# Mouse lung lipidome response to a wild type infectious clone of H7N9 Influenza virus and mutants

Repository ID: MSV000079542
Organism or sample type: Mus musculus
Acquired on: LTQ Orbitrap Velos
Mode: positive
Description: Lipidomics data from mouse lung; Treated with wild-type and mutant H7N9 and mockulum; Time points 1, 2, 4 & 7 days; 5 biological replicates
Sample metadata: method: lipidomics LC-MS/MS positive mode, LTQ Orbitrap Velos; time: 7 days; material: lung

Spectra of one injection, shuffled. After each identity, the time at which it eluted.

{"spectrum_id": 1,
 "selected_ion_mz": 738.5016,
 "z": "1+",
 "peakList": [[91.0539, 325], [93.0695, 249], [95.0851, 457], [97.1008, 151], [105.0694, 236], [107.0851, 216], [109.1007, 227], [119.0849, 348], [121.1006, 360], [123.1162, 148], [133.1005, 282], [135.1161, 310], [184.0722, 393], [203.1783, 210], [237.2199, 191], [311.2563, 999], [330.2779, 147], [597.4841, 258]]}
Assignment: Composition C41H73NO8P+; not identified further. Class: Glycerophospholipids. Observed at 45.0 min.
Peaks: 597.4841 = C39H65O4+ loss of C2H8NO4P; 330.2779 = C22H36NO+; 311.2563 = C19H35O3+; 237.2199 = C16H29O+; 203.1783 = C15H23+; 184.0722 = C5H15NO4P+; 135.1161 = C10H15+; 133.1005 = C10H13+; 123.1162 = C9H15+; 121.1006 = C9H13+; 119.0849 = C9H11+; 109.1007 = C8H13+; 107.0851 = C8H11+; 105.0694 = C8H9+; 97.1008 = C7H13+; 95.0851 = C7H11+; 93.0695 = C7H9+; 91.0539 = C7H7+

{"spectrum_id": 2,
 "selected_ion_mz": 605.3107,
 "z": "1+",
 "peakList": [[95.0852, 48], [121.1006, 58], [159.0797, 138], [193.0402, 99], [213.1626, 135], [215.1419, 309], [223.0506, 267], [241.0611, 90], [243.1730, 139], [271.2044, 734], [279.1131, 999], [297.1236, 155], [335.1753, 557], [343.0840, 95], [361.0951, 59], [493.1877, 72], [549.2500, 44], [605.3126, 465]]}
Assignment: [M+H]+ of C33H50O6P2. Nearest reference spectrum Bis (2,4-di-tert-butylphenyl) pentaerythritol diphosphite, C(C)(C)(C)c1ccc(OP2OCC3(CO2)COP(Oc2ccc(C(C)(C)C)cc2C(C)(C)C)OC3)c(C(C)(C)C)c1; the fit is partial, so an isomer is as likely. Observed at 53.9 min.
Peaks: 605.3126 = precursor; 335.1753 = C19H28O3P+; 279.1131 = C15H20O3P+; 271.2044 = C19H27O+; 243.1730 = C17H23O+; 223.0506 = C11H12O3P+; 215.1419 = C15H19O+; 213.1626 = C16H21+; 159.0797 = C11H11O+

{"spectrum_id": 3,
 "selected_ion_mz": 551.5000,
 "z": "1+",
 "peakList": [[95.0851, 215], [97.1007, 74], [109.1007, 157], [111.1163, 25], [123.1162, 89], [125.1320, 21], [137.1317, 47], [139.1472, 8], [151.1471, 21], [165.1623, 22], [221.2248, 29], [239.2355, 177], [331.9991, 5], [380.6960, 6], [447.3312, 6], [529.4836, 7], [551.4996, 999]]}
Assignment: Composition C35H67O4+; not identified further. Class: Glycerolipids. Observed at 42.3 min.
Peaks: 551.4996 = precursor; 239.2355 = C16H31O+; 221.2248 = C16H29+; 165.1623 = C12H21+; 151.1471 = C11H19+; 137.1317 = C10H17+; 125.1320 = C9H17+; 123.1162 = C9H15+; 111.1163 = C8H15+; 109.1007 = C8H13+; 97.1007 = C7H13+; 95.0851 = C7H11+

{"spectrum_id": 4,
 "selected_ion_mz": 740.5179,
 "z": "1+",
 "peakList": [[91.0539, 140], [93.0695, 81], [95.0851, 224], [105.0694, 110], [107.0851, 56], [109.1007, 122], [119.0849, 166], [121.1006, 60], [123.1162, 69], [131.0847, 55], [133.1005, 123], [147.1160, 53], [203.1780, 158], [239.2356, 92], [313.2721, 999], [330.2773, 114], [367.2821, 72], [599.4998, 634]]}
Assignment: [M+H]+ of PE 36:4, C41H74NO8P (rule-based lipid annotation). Only the total of carbons and double bonds is known. Observed at 51.0 min.
Peaks: 599.4998 = C39H67O4+ loss of C2H8NO4P; 367.2821 = C22H39O4+; 330.2773 = C22H36NO+; 313.2721 = C19H37O3+; 239.2356 = C16H31O+; 203.1780 = C15H23+; 147.1160 = C11H15+; 133.1005 = C10H13+; 131.0847 = C10H11+; 123.1162 = C9H15+; 121.1006 = C9H13+; 119.0849 = C9H11+; 109.1007 = C8H13+; 107.0851 = C8H11+; 105.0694 = C8H9+; 95.0851 = C7H11+; 93.0695 = C7H9+; 91.0539 = C7H7+

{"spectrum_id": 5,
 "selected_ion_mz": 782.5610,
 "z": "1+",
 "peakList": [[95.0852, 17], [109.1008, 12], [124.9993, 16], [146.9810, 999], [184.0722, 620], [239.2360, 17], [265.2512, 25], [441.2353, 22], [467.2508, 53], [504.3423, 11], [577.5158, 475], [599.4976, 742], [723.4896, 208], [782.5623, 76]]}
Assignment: [M+Na]+ of PC 34:1, C42H82NO8P. Observed at 53.8 min.
Peaks: 782.5623 = precursor; 723.4896 = C39H73NaO8P+ loss of C3H9N; 467.2508 = C23H41NaO6P+; 146.9810 = C2H5NaO4P+

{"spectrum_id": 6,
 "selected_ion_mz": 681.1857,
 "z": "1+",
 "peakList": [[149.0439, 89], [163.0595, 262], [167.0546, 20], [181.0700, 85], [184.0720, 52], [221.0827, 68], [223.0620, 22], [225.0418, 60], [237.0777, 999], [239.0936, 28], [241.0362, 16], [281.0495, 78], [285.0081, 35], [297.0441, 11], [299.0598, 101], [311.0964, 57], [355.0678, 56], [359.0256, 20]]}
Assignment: Best formula C24H40O20S as [M+H]+; not identified further. Observed at 53.8 min.
Peaks: 355.0678 = C12H19O10S+; 311.0964 = C11H19O10+; 299.0598 = C9H15O11+; 281.0495 = C9H13O10+; 237.0777 = C9H17O5S+; 225.0418 = C7H13O6S+; 221.0827 = C9H17O4S+; 181.0700 = C6H13O6+; 163.0595 = C6H11O5+; 149.0439 = C5H9O5+

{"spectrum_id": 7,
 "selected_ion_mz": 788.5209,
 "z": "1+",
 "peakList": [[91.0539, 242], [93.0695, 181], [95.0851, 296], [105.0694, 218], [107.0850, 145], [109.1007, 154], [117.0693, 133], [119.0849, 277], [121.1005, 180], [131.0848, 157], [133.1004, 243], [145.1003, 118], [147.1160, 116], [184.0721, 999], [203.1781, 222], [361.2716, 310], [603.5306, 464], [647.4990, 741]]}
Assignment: Composition C45H75NO8P+; not identified further. Class: Glycerophospholipids. Observed at 45.8 min.
Peaks: 603.5306 = C39H71O4+ loss of C6H4NO4P; 361.2716 = C23H37O3+; 203.1781 = C15H23+; 184.0721 = C5H15NO4P+; 147.1160 = C11H15+; 145.1003 = C11H13+; 133.1004 = C10H13+; 131.0848 = C10H11+; 121.1005 = C9H13+; 119.0849 = C9H11+; 117.0693 = C9H9+; 109.1007 = C8H13+; 107.0850 = C8H11+; 105.0694 = C8H9+; 95.0851 = C7H11+; 93.0695 = C7H9+; 91.0539 = C7H7+

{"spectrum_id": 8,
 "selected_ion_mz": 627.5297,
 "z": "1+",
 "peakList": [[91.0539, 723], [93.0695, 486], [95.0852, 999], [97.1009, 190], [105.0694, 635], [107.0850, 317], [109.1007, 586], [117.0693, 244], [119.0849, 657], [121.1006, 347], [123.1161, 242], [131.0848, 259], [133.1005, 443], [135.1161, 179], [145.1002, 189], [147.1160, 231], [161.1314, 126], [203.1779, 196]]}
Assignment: Ion C41H71O4+, likely [M+H-H2O]+ of C41H72O5; structure open. Class: Glycerolipids. Observed at 43.1 min.
Peaks: 203.1779 = C15H23+; 161.1314 = C12H17+; 147.1160 = C11H15+; 145.1002 = C11H13+; 135.1161 = C10H15+; 133.1005 = C10H13+; 131.0848 = C10H11+; 123.1161 = C9H15+; 121.1006 = C9H13+; 119.0849 = C9H11+; 117.0693 = C9H9+; 109.1007 = C8H13+; 107.0850 = C8H11+; 105.0694 = C8H9+; 97.1009 = C7H13+; 95.0852 = C7H11+; 93.0695 = C7H9+; 91.0539 = C7H7+

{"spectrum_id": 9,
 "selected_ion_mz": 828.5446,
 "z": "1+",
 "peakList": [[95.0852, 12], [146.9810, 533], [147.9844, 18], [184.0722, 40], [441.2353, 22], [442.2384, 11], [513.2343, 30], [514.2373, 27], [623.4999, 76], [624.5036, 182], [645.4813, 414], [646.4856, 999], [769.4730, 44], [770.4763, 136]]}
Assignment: Composition C46H80NNaO8P+; not identified further. Class: Glycerophospholipids. Observed at 48.1 min.
Peaks: 769.4730 = C43H71NaO8P+ loss of C3H9N; 624.5036 = C35H72NNaO4P+; 146.9810 = C2H5NaO4P+

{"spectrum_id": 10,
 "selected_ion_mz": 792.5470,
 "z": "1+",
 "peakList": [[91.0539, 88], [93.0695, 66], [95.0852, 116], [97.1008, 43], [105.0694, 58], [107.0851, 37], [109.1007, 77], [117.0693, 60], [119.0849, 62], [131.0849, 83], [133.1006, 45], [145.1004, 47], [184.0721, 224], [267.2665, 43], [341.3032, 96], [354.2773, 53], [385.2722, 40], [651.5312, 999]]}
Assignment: Composition C45H79NO8P+; not identified further. Class: Glycerophospholipids. Observed at 53.8 min.
Peaks: 651.5312 = C43H71O4+ loss of C2H8NO4P; 354.2773 = C24H36NO+; 341.3032 = C21H41O3+; 267.2665 = C18H35O+; 184.0721 = C5H15NO4P+; 145.1004 = C11H13+; 133.1006 = C10H13+; 131.0849 = C10H11+; 119.0849 = C9H11+; 117.0693 = C9H9+; 109.1007 = C8H13+; 105.0694 = C8H9+; 97.1008 = C7H13+; 95.0852 = C7H11+; 93.0695 = C7H9+; 91.0539 = C7H7+
